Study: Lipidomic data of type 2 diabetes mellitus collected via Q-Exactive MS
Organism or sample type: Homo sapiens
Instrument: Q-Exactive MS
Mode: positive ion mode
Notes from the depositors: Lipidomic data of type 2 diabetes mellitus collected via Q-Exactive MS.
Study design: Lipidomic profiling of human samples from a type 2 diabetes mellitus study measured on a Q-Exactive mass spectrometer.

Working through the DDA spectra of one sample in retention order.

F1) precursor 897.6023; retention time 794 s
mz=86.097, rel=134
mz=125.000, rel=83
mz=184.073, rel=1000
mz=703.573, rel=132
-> Not annotated.

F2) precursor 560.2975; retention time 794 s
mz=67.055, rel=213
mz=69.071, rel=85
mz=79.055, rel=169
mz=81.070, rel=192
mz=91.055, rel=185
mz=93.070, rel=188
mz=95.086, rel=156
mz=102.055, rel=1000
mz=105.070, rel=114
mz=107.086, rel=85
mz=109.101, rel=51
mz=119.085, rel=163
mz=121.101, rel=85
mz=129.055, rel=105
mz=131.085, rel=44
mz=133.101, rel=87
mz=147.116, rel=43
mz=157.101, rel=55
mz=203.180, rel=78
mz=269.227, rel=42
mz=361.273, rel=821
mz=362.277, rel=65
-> C27H47NO9P+; most likely C27H46NO9P as [M+H]+. No structure assigned. Class: Glycerophospholipids.
Annotated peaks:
67.055 = C5H7+
69.071 = C5H9+
79.055 = C6H7+
81.070 = C6H9+
91.055 = C7H7+
93.070 = C7H9+
95.086 = C7H11+
102.055 = C4H8NO2+
105.070 = C8H9+
107.086 = C8H11+
109.101 = C8H13+
119.085 = C9H11+
121.101 = C9H13+
129.055 = C6H9O3+
131.085 = C10H11+
133.101 = C10H13+
147.116 = C11H15+
157.101 = C12H13+
203.180 = C15H23+
269.227 = C20H29+

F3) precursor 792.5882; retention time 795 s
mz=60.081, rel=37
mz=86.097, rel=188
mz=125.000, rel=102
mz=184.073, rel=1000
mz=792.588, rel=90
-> [M+H]+ of PC O-38:6, C46H82NO7P (rule-based lipid annotation).
Annotated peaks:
86.097 = C5H12N+
125.000 = C2H6O4P+
184.073 = C5H15NO4P+
792.588 = C46H83NO7P+ precursor

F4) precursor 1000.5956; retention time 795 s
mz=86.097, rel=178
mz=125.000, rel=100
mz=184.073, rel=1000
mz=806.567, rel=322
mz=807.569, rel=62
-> Unassigned.

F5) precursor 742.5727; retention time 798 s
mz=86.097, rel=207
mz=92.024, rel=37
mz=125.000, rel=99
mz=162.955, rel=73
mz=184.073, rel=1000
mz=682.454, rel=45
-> [M+H]+ of PC O-34:3, C42H80NO7P (rule-based lipid annotation).
Annotated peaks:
86.097 = C5H12N+
125.000 = C2H6O4P+
184.073 = C5H15NO4P+

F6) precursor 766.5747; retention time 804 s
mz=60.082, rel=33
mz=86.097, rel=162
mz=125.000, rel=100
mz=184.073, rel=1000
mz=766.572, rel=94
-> Lipid: PC O-36:5 (C44H80NO7P, [M+H]+). Sum composition; the individual chains are not resolved.
Annotated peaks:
86.097 = C5H12N+
125.000 = C2H6O4P+
184.073 = C5H15NO4P+
766.572 = C44H81NO7P+ precursor

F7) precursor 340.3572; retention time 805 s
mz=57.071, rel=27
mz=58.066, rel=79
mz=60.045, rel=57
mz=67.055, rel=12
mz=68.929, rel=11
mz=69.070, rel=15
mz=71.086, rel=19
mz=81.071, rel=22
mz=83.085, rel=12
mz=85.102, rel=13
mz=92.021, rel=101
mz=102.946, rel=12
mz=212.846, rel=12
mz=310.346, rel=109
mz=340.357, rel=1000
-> Ion formula C22H46NO+; adduct and structure open.
Annotated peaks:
57.071 = C4H9+
58.066 = C3H8N+
60.045 = C2H6NO+
67.055 = C5H7+
69.070 = C5H9+
71.086 = C5H11+
81.071 = C6H9+
83.085 = C6H11+
85.102 = C6H13+
310.346 = C21H44N+
340.357 = C22H46NO+ precursor

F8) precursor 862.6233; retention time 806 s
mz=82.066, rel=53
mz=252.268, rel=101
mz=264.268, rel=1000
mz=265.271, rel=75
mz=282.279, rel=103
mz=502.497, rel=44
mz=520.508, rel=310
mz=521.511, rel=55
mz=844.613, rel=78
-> Lipid Hex2Cer 18:1;O2/16:0 (C46H87NO13, [M+H]+), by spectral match. Class: dihexosylceramide.
Annotated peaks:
82.066 = C5H8N+
502.497 = C34H64NO+
520.508 = C34H66NO2+
